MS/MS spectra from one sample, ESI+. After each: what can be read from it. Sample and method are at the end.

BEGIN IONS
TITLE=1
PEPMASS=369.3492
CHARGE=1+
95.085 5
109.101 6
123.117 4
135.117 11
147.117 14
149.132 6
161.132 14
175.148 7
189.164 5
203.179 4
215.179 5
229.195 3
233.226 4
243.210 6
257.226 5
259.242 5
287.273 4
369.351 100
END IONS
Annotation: Ion formula C27H45+; adduct and structure open. Class: Steroids and steroid derivatives. Estimated probability 1.00. It comes off at 28.2 min.
Assigned peaks: 95.085 = C7H11+; 109.101 = C8H13+; 123.117 = C9H15+; 135.117 = C10H15+; 147.117 = C11H15+; 149.132 = C11H17+; 161.132 = C12H17+; 175.148 = C13H19+; 189.164 = C14H21+; 203.179 = C15H23+; 215.179 = C16H23+; 229.195 = C17H25+; 233.226 = C17H29+; 243.210 = C18H27+; 257.226 = C19H29+; 259.242 = C19H31+; 287.273 = C21H35+ (C6H10 lost); 369.351 = precursor

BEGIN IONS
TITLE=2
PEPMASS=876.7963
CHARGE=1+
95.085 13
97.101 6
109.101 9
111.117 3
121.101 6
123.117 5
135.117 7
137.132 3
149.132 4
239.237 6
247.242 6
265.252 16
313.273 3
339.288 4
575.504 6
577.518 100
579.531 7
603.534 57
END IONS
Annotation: triacylglycerol; TG 52:2; C55H102O6; [M+NH4]+. Only the total of carbons and double bonds is known. It comes off at 28.2 min.
Assigned peaks: 95.085 = C7H11+; 97.101 = C7H13+; 109.101 = C8H13+; 121.101 = C9H13+; 123.117 = C9H15+; 135.117 = C10H15+; 239.237 = C16H31O+; 247.242 = C18H31+; 265.252 = C18H33O+; 575.504 = C37H67O4+; 577.518 = C37H69O4+; 579.531 = C37H71O4+; 603.534 = C39H71O4+

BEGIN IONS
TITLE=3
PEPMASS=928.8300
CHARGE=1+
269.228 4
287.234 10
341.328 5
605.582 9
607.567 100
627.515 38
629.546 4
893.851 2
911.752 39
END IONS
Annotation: C59H110NO6+; most likely C59H106O6 as [M+NH4]+. No structure assigned. Class: Glycerolipids. Estimated probability 1.00. It comes off at 28.3 min.
Assigned peaks: 605.582 = C40H77O3+; 607.567 = C39H75O4+; 629.546 = C41H73O4+

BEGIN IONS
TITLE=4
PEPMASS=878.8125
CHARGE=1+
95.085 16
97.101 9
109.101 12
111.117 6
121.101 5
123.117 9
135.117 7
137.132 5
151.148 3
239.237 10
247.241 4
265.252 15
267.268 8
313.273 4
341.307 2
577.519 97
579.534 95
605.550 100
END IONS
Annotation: Lipid: TG 52:1 (C55H104O6, [M+NH4]+). It comes off at 28.3 min.
Assigned peaks: 95.085 = C7H11+; 97.101 = C7H13+; 109.101 = C8H13+; 111.117 = C8H15+; 121.101 = C9H13+; 123.117 = C9H15+; 135.117 = C10H15+; 137.132 = C10H17+; 239.237 = C16H31O+; 247.241 = C18H31+; 265.252 = C18H33O+; 267.268 = C18H35O+; 313.273 = C19H37O3+; 577.519 = C37H69O4+; 579.534 = C37H71O4+; 605.550 = C39H73O4+

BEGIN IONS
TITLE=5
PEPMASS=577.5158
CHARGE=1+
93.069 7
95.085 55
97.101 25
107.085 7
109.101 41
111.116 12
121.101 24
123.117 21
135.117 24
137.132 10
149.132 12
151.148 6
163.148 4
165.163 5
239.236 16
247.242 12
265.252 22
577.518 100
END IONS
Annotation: Ion formula C37H69O4+; adduct and structure open. Class: Glycerolipids. Estimated probability 1.00. It comes off at 28.3 min.
Assigned peaks: 93.069 = C7H9+; 95.085 = C7H11+; 97.101 = C7H13+; 107.085 = C8H11+; 109.101 = C8H13+; 111.116 = C8H15+; 121.101 = C9H13+; 123.117 = C9H15+; 135.117 = C10H15+; 137.132 = C10H17+; 149.132 = C11H17+; 151.148 = C11H19+; 163.148 = C12H19+; 165.163 = C12H21+; 239.236 = C16H31O+; 247.242 = C18H31+; 265.252 = C18H33O+; 577.518 = precursor

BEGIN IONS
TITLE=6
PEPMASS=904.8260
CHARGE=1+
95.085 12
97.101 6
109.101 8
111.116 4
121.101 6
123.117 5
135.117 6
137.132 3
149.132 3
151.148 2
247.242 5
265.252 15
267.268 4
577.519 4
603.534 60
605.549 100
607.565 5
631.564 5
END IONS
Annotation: triacylglycerol; TG 54:2; C57H106O6; [M+NH4]+. It comes off at 28.4 min.
Assigned peaks: 95.085 = C7H11+; 97.101 = C7H13+; 109.101 = C8H13+; 121.101 = C9H13+; 123.117 = C9H15+; 135.117 = C10H15+; 247.242 = C18H31+; 265.252 = C18H33O+; 603.534 = C39H71O4+; 605.549 = C39H73O4+; 607.565 = C39H75O4+; 631.564 = C41H75O4+

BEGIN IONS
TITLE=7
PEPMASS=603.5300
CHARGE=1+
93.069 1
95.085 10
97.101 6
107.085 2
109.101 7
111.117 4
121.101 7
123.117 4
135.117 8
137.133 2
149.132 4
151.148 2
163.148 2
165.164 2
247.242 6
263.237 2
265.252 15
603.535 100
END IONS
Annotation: Ion formula C39H71O4+; adduct and structure open. Class: Glycerolipids. Estimated probability 1.00. It comes off at 28.4 min.
Assigned peaks: 93.069 = C7H9+; 95.085 = C7H11+; 97.101 = C7H13+; 107.085 = C8H11+; 109.101 = C8H13+; 111.117 = C8H15+; 121.101 = C9H13+; 123.117 = C9H15+; 135.117 = C10H15+; 137.133 = C10H17+; 149.132 = C11H17+; 151.148 = C11H19+; 163.148 = C12H19+; 165.164 = C12H21+; 247.242 = C18H31+; 263.237 = C18H31O+; 265.252 = C18H33O+; 603.535 = precursor

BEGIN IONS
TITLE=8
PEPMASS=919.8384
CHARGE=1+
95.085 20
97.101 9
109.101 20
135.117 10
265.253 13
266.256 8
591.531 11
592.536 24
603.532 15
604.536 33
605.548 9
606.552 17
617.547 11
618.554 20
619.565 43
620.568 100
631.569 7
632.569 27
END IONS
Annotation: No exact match. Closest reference: TG 53:2 ([M+NH4]+ 890.8171), shifted by +29.0265 (+CH3N). So [M+NH4]+ of C57H107NO6. The link is tentative. It comes off at 28.4 min.
Assigned peaks: 95.085 = C7H11+; 97.101 = C7H13+; 109.101 = C8H13+; 135.117 = C10H15+; 265.253 = C18H33O+; 619.565 = C40H75O4+

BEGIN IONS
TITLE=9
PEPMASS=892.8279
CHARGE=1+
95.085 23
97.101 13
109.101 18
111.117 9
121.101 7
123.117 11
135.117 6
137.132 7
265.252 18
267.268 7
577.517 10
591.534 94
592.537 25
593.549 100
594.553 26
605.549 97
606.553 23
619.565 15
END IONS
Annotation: Level 3: TG 53:1 | C56H106O6 | [M+NH4]+. Sum composition; the individual chains are not resolved. It comes off at 28.4 min.
Assigned peaks: 95.085 = C7H11+; 97.101 = C7H13+; 109.101 = C8H13+; 111.117 = C8H15+; 121.101 = C9H13+; 123.117 = C9H15+; 135.117 = C10H15+; 137.132 = C10H17+; 265.252 = C18H33O+; 267.268 = C18H35O+; 577.517 = C37H69O4+; 591.534 = C38H71O4+; 593.549 = C38H73O4+; 605.549 = C39H73O4+; 619.565 = C40H75O4+

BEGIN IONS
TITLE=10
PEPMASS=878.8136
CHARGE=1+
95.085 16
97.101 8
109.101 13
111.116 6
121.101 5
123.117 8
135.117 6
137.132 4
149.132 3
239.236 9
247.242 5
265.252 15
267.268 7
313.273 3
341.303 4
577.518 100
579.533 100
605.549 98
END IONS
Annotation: triacylglycerol; TG 52:1; C55H104O6; [M+NH4]+. It comes off at 28.5 min.
Assigned peaks: 95.085 = C7H11+; 97.101 = C7H13+; 109.101 = C8H13+; 111.116 = C8H15+; 121.101 = C9H13+; 123.117 = C9H15+; 135.117 = C10H15+; 137.132 = C10H17+; 239.236 = C16H31O+; 247.242 = C18H31+; 265.252 = C18H33O+; 267.268 = C18H35O+; 577.518 = C37H69O4+; 579.533 = C37H71O4+; 605.549 = C39H73O4+

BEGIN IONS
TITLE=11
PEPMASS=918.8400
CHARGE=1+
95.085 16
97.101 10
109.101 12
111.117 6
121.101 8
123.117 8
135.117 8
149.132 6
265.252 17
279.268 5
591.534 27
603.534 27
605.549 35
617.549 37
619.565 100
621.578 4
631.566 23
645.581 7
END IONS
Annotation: triacylglycerol; TG 55:2; C58H108O6; [M+NH4]+. It comes off at 28.5 min.
Assigned peaks: 95.085 = C7H11+; 97.101 = C7H13+; 109.101 = C8H13+; 111.117 = C8H15+; 121.101 = C9H13+; 123.117 = C9H15+; 135.117 = C10H15+; 149.132 = C11H17+; 265.252 = C18H33O+; 279.268 = C19H35O+; 591.534 = C38H71O4+; 603.534 = C39H71O4+; 605.549 = C39H73O4+; 617.549 = C40H73O4+; 619.565 = C40H75O4+; 621.578 = C40H77O4+; 631.566 = C41H75O4+; 645.581 = C42H77O4+

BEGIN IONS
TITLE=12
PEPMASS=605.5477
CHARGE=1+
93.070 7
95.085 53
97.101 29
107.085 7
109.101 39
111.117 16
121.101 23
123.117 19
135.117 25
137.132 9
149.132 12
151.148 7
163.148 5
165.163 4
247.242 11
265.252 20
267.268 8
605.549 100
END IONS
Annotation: Ion formula C39H73O4+; adduct and structure open. Class: Glycerolipids. Estimated probability 0.96. It comes off at 28.5 min.
Assigned peaks: 93.070 = C7H9+; 95.085 = C7H11+; 97.101 = C7H13+; 107.085 = C8H11+; 109.101 = C8H13+; 111.117 = C8H15+; 121.101 = C9H13+; 123.117 = C9H15+; 135.117 = C10H15+; 137.132 = C10H17+; 149.132 = C11H17+; 151.148 = C11H19+; 163.148 = C12H19+; 165.163 = C12H21+; 247.242 = C18H31+; 265.252 = C18H33O+; 267.268 = C18H35O+; 605.549 = precursor

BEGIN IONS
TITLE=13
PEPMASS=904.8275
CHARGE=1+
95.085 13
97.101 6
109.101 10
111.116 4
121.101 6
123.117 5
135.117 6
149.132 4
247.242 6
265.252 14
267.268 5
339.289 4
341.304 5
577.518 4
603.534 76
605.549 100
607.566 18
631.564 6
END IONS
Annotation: triacylglycerol; TG 54:2; C57H106O6; [M+NH4]+. It comes off at 28.5 min.
Assigned peaks: 95.085 = C7H11+; 97.101 = C7H13+; 109.101 = C8H13+; 121.101 = C9H13+; 123.117 = C9H15+; 135.117 = C10H15+; 247.242 = C18H31+; 265.252 = C18H33O+; 267.268 = C18H35O+; 341.304 = C21H41O3+; 603.534 = C39H71O4+; 605.549 = C39H73O4+; 607.566 = C39H75O4+; 631.564 = C41H75O4+

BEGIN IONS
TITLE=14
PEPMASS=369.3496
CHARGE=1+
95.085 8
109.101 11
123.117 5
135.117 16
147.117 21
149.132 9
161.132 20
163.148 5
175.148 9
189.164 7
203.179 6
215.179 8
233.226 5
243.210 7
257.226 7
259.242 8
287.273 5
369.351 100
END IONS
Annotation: Ion formula C27H45+; adduct and structure open. Class: Steroids and steroid derivatives. Estimated probability 1.00. It comes off at 28.5 min.
Assigned peaks: 95.085 = C7H11+; 109.101 = C8H13+; 123.117 = C9H15+; 135.117 = C10H15+; 147.117 = C11H15+; 149.132 = C11H17+; 161.132 = C12H17+; 163.148 = C12H19+; 175.148 = C13H19+; 189.164 = C14H21+; 203.179 = C15H23+; 215.179 = C16H23+; 233.226 = C17H29+; 243.210 = C18H27+; 257.226 = C19H29+; 259.242 = C19H31+; 287.273 = C21H35+ (C6H10 lost); 369.351 = precursor

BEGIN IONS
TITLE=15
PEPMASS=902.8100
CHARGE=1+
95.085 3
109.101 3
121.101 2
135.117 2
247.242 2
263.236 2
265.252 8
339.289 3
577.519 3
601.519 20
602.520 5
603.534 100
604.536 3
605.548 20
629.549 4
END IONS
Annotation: triacylglycerol; TG 54:3; C57H104O6; [M+NH4]+. It comes off at 28.5 min.
Assigned peaks: 265.252 = C18H33O+; 601.519 = C39H69O4+; 603.534 = C39H71O4+; 605.548 = C39H73O4+; 629.549 = C41H73O4+

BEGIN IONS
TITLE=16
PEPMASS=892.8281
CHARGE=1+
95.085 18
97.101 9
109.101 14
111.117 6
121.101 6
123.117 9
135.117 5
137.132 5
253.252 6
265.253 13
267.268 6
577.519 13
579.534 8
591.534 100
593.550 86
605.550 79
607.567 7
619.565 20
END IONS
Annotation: triacylglycerol; TG 53:1; C56H106O6; [M+NH4]+. It comes off at 28.6 min.
Assigned peaks: 95.085 = C7H11+; 97.101 = C7H13+; 109.101 = C8H13+; 111.117 = C8H15+; 121.101 = C9H13+; 123.117 = C9H15+; 135.117 = C10H15+; 137.132 = C10H17+; 253.252 = C17H33O+; 265.253 = C18H33O+; 267.268 = C18H35O+; 577.519 = C37H69O4+; 579.534 = C37H71O4+; 591.534 = C38H71O4+; 593.550 = C38H73O4+; 605.550 = C39H73O4+; 607.567 = C39H75O4+; 619.565 = C40H75O4+

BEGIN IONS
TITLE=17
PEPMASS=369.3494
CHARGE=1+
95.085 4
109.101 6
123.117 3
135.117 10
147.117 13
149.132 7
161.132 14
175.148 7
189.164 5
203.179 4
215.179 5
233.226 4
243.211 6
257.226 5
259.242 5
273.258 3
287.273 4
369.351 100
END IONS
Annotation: Ion formula C27H45+; adduct and structure open. Class: Steroids and steroid derivatives. Estimated probability 1.00. It comes off at 28.7 min.
Assigned peaks: 95.085 = C7H11+; 109.101 = C8H13+; 123.117 = C9H15+; 135.117 = C10H15+; 147.117 = C11H15+; 149.132 = C11H17+; 161.132 = C12H17+; 175.148 = C13H19+; 189.164 = C14H21+; 203.179 = C15H23+; 215.179 = C16H23+; 233.226 = C17H29+; 243.211 = C18H27+; 257.226 = C19H29+; 259.242 = C19H31+; 273.258 = C20H33+ (C7H12 lost); 287.273 = C21H35+ (C6H10 lost); 369.351 = precursor

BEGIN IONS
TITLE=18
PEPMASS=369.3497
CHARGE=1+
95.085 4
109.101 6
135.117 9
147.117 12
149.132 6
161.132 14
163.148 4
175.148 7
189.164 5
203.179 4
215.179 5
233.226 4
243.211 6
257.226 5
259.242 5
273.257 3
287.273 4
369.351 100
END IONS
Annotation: Ion formula C27H45+; adduct and structure open. Class: Steroids and steroid derivatives. Estimated probability 1.00. It comes off at 28.8 min.
Assigned peaks: 95.085 = C7H11+; 109.101 = C8H13+; 135.117 = C10H15+; 147.117 = C11H15+; 149.132 = C11H17+; 161.132 = C12H17+; 163.148 = C12H19+; 175.148 = C13H19+; 189.164 = C14H21+; 203.179 = C15H23+; 215.179 = C16H23+; 233.226 = C17H29+; 243.211 = C18H27+; 257.226 = C19H29+; 259.242 = C19H31+; 273.257 = C20H33+ (C7H12 lost); 287.273 = C21H35+ (C6H10 lost); 369.351 = precursor

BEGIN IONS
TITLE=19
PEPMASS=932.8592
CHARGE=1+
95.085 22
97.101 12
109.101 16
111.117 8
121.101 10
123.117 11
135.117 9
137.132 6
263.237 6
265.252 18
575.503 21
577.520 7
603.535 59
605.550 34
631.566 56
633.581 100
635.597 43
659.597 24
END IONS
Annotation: Level 3: TG 56:2 | C59H110O6 | [M+NH4]+. It comes off at 28.9 min.
Assigned peaks: 95.085 = C7H11+; 97.101 = C7H13+; 109.101 = C8H13+; 111.117 = C8H15+; 121.101 = C9H13+; 123.117 = C9H15+; 135.117 = C10H15+; 137.132 = C10H17+; 263.237 = C18H31O+; 265.252 = C18H33O+; 575.503 = C37H67O4+; 577.520 = C37H69O4+; 603.535 = C39H71O4+; 605.550 = C39H73O4+; 631.566 = C41H75O4+; 633.581 = C41H77O4+; 635.597 = C41H79O4+; 659.597 = C43H79O4+

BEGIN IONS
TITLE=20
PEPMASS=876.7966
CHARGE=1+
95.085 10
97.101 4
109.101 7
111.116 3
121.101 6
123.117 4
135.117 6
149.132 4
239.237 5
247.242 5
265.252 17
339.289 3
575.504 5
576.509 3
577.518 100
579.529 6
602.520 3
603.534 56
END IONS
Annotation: triacylglycerol; TG 52:2; C55H102O6; [M+NH4]+. It comes off at 28.9 min.
Assigned peaks: 95.085 = C7H11+; 97.101 = C7H13+; 109.101 = C8H13+; 121.101 = C9H13+; 123.117 = C9H15+; 135.117 = C10H15+; 149.132 = C11H17+; 239.237 = C16H31O+; 247.242 = C18H31+; 265.252 = C18H33O+; 575.504 = C37H67O4+; 577.518 = C37H69O4+; 603.534 = C39H71O4+

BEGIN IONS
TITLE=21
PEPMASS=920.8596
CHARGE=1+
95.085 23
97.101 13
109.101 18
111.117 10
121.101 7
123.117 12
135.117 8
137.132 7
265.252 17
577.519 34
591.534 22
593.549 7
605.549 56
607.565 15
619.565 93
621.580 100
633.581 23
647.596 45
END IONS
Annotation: Lipid: TG 55:1 (C58H110O6, [M+NH4]+). It comes off at 29.0 min.
Assigned peaks: 95.085 = C7H11+; 97.101 = C7H13+; 109.101 = C8H13+; 111.117 = C8H15+; 121.101 = C9H13+; 123.117 = C9H15+; 135.117 = C10H15+; 137.132 = C10H17+; 265.252 = C18H33O+; 577.519 = C37H69O4+; 591.534 = C38H71O4+; 593.549 = C38H73O4+; 605.549 = C39H73O4+; 607.565 = C39H75O4+; 619.565 = C40H75O4+; 621.580 = C40H77O4+; 633.581 = C41H77O4+; 647.596 = C42H79O4+

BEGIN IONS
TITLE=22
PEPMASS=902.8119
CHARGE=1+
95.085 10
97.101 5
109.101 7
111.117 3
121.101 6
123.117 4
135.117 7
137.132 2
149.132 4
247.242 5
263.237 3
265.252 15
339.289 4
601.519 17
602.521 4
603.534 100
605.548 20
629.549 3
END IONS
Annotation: Level 3: TG 54:3 | C57H104O6 | [M+NH4]+. It comes off at 29.0 min.
Assigned peaks: 95.085 = C7H11+; 97.101 = C7H13+; 109.101 = C8H13+; 121.101 = C9H13+; 135.117 = C10H15+; 149.132 = C11H17+; 247.242 = C18H31+; 265.252 = C18H33O+; 339.289 = C21H39O3+; 601.519 = C39H69O4+; 603.534 = C39H71O4+; 605.548 = C39H73O4+

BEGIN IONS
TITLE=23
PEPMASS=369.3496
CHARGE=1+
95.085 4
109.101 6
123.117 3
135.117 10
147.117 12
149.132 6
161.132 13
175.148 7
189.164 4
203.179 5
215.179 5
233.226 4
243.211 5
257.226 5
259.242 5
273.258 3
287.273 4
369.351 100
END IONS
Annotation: Ion formula C27H45+; adduct and structure open. Class: Steroids and steroid derivatives. Estimated probability 1.00. It comes off at 29.0 min.
Assigned peaks: 95.085 = C7H11+; 109.101 = C8H13+; 123.117 = C9H15+; 135.117 = C10H15+; 147.117 = C11H15+; 149.132 = C11H17+; 161.132 = C12H17+; 175.148 = C13H19+; 189.164 = C14H21+; 203.179 = C15H23+; 215.179 = C16H23+; 233.226 = C17H29+; 243.211 = C18H27+; 257.226 = C19H29+; 259.242 = C19H31+; 273.258 = C20H33+ (C7H12 lost); 287.273 = C21H35+ (C6H10 lost); 369.351 = precursor

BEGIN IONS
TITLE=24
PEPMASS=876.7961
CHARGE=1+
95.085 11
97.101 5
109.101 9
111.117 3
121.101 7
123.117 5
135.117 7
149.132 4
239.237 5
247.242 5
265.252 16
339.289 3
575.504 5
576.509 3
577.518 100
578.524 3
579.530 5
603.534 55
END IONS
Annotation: Lipid: TG 52:2 (C55H102O6, [M+NH4]+). Sum composition; the individual chains are not resolved. It comes off at 29.0 min.
Assigned peaks: 95.085 = C7H11+; 97.101 = C7H13+; 109.101 = C8H13+; 121.101 = C9H13+; 123.117 = C9H15+; 135.117 = C10H15+; 149.132 = C11H17+; 239.237 = C16H31O+; 247.242 = C18H31+; 265.252 = C18H33O+; 575.504 = C37H67O4+; 577.518 = C37H69O4+; 603.534 = C39H71O4+

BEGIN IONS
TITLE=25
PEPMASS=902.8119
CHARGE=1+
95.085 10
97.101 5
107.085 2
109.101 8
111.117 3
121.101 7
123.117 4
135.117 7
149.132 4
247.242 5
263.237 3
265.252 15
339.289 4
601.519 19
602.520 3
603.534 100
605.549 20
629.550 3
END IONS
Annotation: Lipid: TG 54:3 (C57H104O6, [M+NH4]+). Sum composition; the individual chains are not resolved. It comes off at 29.1 min.
Assigned peaks: 95.085 = C7H11+; 97.101 = C7H13+; 109.101 = C8H13+; 121.101 = C9H13+; 123.117 = C9H15+; 135.117 = C10H15+; 149.132 = C11H17+; 247.242 = C18H31+; 265.252 = C18H33O+; 601.519 = C39H69O4+; 603.534 = C39H71O4+; 605.549 = C39H73O4+

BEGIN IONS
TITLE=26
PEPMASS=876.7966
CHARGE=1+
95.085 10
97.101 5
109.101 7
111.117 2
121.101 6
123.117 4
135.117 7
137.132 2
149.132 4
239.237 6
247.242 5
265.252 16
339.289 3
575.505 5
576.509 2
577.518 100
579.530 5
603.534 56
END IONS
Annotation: [M+NH4]+ of TG 52:2, C55H102O6 (rule-based lipid annotation). Sum composition; the individual chains are not resolved. It comes off at 29.2 min.
Assigned peaks: 95.085 = C7H11+; 97.101 = C7H13+; 109.101 = C8H13+; 121.101 = C9H13+; 123.117 = C9H15+; 135.117 = C10H15+; 239.237 = C16H31O+; 247.242 = C18H31+; 265.252 = C18H33O+; 575.505 = C37H67O4+; 577.518 = C37H69O4+; 603.534 = C39H71O4+

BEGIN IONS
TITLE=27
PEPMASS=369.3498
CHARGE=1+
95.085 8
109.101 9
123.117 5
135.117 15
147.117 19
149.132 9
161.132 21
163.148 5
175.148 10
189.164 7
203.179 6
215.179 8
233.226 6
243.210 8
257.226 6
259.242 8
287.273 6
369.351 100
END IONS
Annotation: Ion formula C27H45+; adduct and structure open. Class: Steroids and steroid derivatives. Estimated probability 1.00. It comes off at 29.2 min.
Assigned peaks: 95.085 = C7H11+; 109.101 = C8H13+; 123.117 = C9H15+; 135.117 = C10H15+; 147.117 = C11H15+; 149.132 = C11H17+; 161.132 = C12H17+; 163.148 = C12H19+; 175.148 = C13H19+; 189.164 = C14H21+; 203.179 = C15H23+; 215.179 = C16H23+; 233.226 = C17H29+; 243.210 = C18H27+; 257.226 = C19H29+; 259.242 = C19H31+; 287.273 = C21H35+ (C6H10 lost); 369.351 = precursor

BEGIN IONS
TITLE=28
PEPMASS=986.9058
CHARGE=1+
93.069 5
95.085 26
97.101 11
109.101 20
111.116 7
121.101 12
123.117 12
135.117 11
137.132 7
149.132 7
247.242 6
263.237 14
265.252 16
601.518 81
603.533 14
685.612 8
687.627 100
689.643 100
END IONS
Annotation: Lipid: TG 60:3 (C63H116O6, [M+NH4]+). It comes off at 29.2 min.
Assigned peaks: 93.069 = C7H9+; 95.085 = C7H11+; 97.101 = C7H13+; 109.101 = C8H13+; 111.116 = C8H15+; 121.101 = C9H13+; 123.117 = C9H15+; 135.117 = C10H15+; 137.132 = C10H17+; 149.132 = C11H17+; 247.242 = C18H31+; 263.237 = C18H31O+; 265.252 = C18H33O+; 601.518 = C39H69O4+; 603.533 = C39H71O4+; 685.612 = C45H81O4+; 687.627 = C45H83O4+; 689.643 = C45H85O4+

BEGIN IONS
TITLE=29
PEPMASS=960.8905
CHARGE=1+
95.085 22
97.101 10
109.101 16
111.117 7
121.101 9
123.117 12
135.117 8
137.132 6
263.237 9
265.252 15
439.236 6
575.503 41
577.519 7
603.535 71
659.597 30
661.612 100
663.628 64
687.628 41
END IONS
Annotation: Level 3: TG 58:2 | C61H114O6 | [M+NH4]+. It comes off at 29.3 min.
Assigned peaks: 95.085 = C7H11+; 97.101 = C7H13+; 109.101 = C8H13+; 111.117 = C8H15+; 121.101 = C9H13+; 123.117 = C9H15+; 135.117 = C10H15+; 137.132 = C10H17+; 263.237 = C18H31O+; 265.252 = C18H33O+; 575.503 = C37H67O4+; 577.519 = C37H69O4+; 603.535 = C39H71O4+; 659.597 = C43H79O4+; 661.612 = C43H81O4+; 663.628 = C43H83O4+; 687.628 = C45H83O4+

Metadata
Source: Homo sapiens
Mass spectrometer: LTQ Velos ETD
Study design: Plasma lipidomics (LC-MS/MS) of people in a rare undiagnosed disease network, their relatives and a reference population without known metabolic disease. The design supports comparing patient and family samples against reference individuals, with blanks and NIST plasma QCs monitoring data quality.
Method: LC-MS/MS lipidomics positive mode
Clinical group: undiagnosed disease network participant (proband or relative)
Material: blood plasma
Data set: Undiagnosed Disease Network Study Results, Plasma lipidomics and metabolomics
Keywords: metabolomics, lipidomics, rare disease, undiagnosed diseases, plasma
